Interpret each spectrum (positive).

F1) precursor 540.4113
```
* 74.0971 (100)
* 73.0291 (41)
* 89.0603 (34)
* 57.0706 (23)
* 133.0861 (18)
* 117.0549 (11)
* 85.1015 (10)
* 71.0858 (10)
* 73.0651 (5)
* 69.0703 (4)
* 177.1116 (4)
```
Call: Composition C27H58NO9+; not identified further. Retention 10.7 min.
Assigned peaks: m/z 57.0706 C4H9+ | m/z 71.0858 C5H11+ | m/z 73.0291 C3H5O2+ | m/z 73.0651 C4H9O+ | m/z 85.1015 C6H13+ | m/z 89.0603 C4H9O2+ | m/z 117.0549 C5H9O3+ | m/z 133.0861 C6H13O3+

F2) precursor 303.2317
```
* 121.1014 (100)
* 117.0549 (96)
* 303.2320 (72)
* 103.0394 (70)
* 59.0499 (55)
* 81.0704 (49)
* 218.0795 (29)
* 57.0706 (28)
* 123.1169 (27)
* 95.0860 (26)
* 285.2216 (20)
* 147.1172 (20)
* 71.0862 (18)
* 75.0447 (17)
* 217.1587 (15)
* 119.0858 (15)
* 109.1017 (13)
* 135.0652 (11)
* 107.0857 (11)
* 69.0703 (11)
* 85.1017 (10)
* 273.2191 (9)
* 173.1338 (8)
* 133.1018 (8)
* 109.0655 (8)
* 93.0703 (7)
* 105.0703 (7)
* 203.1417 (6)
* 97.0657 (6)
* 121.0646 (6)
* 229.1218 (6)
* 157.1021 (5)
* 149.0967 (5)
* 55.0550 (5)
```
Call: Composition C20H31O2+; not identified further. Retention 10.9 min.
Possible structures for C20H30O2 [M+H]+ (probability): Daturabietatriene, CC(C)(O)c1ccc2c(c1)CCC1C(C)(CO)CCCC21C: 6% | C=CC(C)(O)C=CC=C(C)C=CC1=C(C)CC(O)CC1(C)C: 5% | C=CC1(C)C=C2CCC3C(C)(C(=O)O)CCCC3(C)C2CC1: 3% | something else: 86%
Assigned peaks: m/z 55.0550 C4H7+ | m/z 57.0706 C4H9+ | m/z 59.0499 C3H7O+ | m/z 69.0703 C5H9+ | m/z 71.0862 C5H11+ | m/z 75.0447 C3H7O2+ | m/z 81.0704 C6H9+ | m/z 85.1017 C6H13+ | m/z 93.0703 C7H9+ | m/z 95.0860 C7H11+ | m/z 97.0657 C6H9O+ | m/z 105.0703 C8H9+ | m/z 107.0857 C8H11+ | m/z 109.0655 C7H9O+ | m/z 109.1017 C8H13+ | m/z 119.0858 C9H11+ | m/z 121.0646 C8H9O+ | m/z 121.1014 C9H13+ | m/z 123.1169 C9H15+ | m/z 133.1018 C10H13+ | m/z 147.1172 C11H15+ | m/z 149.0967 C10H13O+ | m/z 157.1021 C12H13+ | m/z 173.1338 C13H17+ | m/z 217.1587 C15H21O+ (C5H10O lost) | m/z 285.2216 C20H29O+ (H2O lost) | m/z 303.2320 C20H31O2+ (precursor)

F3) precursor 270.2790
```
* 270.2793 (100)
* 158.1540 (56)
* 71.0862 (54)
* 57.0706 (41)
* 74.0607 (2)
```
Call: Likely formula C17H35NO ([M+H]+, ion C17H36NO+). Retention 10.9 min.
Possible structures for C17H35NO [M+H]+ (probability): N,N-bis(2-ethylhexyl)formamide, CCCCC(CC)CN(C=O)CC(CC)CCCC: 28% | N,N-dioctylformamide, CCCCCCCCN(C=O)CCCCCCCC: 6% | N-octylnonanamide, CCCCCCCCNC(=O)CCCCCCCC: 4% | something else: 62%
Assigned peaks: m/z 57.0706 C4H9+ | m/z 71.0862 C5H11+ | m/z 158.1540 C9H20NO+ | m/z 270.2793 C17H36NO+ (precursor)

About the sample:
Source given for the study: environmental samples
Acquired on: Q Exactive HF
Preparation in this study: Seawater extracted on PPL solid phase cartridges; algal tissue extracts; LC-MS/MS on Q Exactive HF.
This injection: water position: Benthos; setting: kelp forest site 1; material: seawater dissolved organic matter; extract: PPL solid phase extraction
Project: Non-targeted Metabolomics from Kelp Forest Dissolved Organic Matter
